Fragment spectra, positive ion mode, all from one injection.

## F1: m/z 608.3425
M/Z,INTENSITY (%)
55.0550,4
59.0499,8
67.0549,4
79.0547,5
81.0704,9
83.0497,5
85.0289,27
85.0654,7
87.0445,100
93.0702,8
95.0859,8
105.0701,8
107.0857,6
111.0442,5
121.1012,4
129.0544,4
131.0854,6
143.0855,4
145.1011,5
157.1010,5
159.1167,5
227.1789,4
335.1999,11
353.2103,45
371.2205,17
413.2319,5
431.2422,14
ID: Peaks explained: 353.2103 C23H29O3+, 87.0445 C4H7O2+, 85.0289 C4H5O2+, 81.0704 C6H9+. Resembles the [M+NH4]+ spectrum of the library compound (COC1C(O)C(C)OC(OC2C=C3C(OC(C)=O)CC4(O)C(CCC5(C)C(C6=CC(=O)OC6)CCC54O)C3(C)CC2)C1O, m/z 624.3378); the precursor differs by -O. So [M+NH4]+ of C32H46O10. The formula is firmer than the structure. CE 27.5.

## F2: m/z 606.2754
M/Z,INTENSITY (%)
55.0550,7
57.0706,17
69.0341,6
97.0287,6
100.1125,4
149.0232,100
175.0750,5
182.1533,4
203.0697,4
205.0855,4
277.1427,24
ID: Main product ions: 277.1427 C16H21O4+, 149.0232 C8H5O3+, 57.0706 C4H9+. Ion C27H44NO14+, likely [M+NH4]+ of C27H40O14; structure open. CE 27.5.

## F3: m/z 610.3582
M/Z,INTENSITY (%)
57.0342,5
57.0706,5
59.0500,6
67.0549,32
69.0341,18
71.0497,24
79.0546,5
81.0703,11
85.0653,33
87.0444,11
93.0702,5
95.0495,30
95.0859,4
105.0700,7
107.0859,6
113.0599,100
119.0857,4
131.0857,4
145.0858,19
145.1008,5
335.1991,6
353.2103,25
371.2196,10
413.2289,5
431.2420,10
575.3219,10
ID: Ion C32H52NO10+, likely [M+NH4]+ of C32H48O10; structure open. Likely class: Steroids and steroid derivatives. CE 27.5.
Chance of each structure for C32H48O10 [M+NH4]+: 0.28 COC1C(O)CC(OC2CCC3(C)C(CCC4C3CC(O)C3(C)C(C5=CC(=O)OC5)C(OC(C)=O)CC43O)C2)OC1C | 0.08 COC1CC(OC2CCC3(C)C(CCC4(O)C3CCC3(C)C(C5=CC(=O)OC5)C(OC(C)=O)CC34O)C2)OC(C)C1O | 0.03 COC1CC(OC2CCC3(C)C4CCC5(C)C(C6=CC(=O)OC6)C(OC(C)=O)CC5(O)C4CCC3(O)C2)OC(C)C1O (in silico) | 0.61 not listed

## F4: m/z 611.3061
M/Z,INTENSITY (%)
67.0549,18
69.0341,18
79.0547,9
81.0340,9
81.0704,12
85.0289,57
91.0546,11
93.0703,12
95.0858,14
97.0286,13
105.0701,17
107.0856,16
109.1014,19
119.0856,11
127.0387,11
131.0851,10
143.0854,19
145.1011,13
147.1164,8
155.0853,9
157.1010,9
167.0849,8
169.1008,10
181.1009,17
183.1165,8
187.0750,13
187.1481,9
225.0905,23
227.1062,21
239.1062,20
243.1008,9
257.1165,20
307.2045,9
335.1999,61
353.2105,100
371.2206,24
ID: Fragments: 353.2105 C23H29O3+, 335.1999 C23H27O2+, 225.0905 C15H13O2+, 85.0289 C4H5O2+. Ion C31H47O12+, likely [M+H]+ of C31H46O12; structure open. Likely class: Steroids and steroid derivatives. CE 27.5.

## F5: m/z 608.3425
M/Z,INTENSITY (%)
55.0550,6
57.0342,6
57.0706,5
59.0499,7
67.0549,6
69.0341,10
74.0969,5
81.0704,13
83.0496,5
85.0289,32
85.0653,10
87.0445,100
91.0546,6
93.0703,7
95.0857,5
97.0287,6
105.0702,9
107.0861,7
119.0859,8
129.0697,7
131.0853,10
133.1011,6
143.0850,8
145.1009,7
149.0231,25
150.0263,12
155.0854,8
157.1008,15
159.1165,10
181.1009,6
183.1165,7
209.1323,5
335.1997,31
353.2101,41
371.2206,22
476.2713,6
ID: Fragments: 157.1008 C12H13+, 149.0231 C8H5O3+, 87.0445 C4H7O2+, 85.0289 C4H5O2+. Ion C32H50NO10+, likely [M+NH4]+ of C32H46O10; structure open. Likely class: Steroids and steroid derivatives. CE 27.5.

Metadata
Study organism: Crataegus pinnatifida
MS platform: Q Exactive
Title: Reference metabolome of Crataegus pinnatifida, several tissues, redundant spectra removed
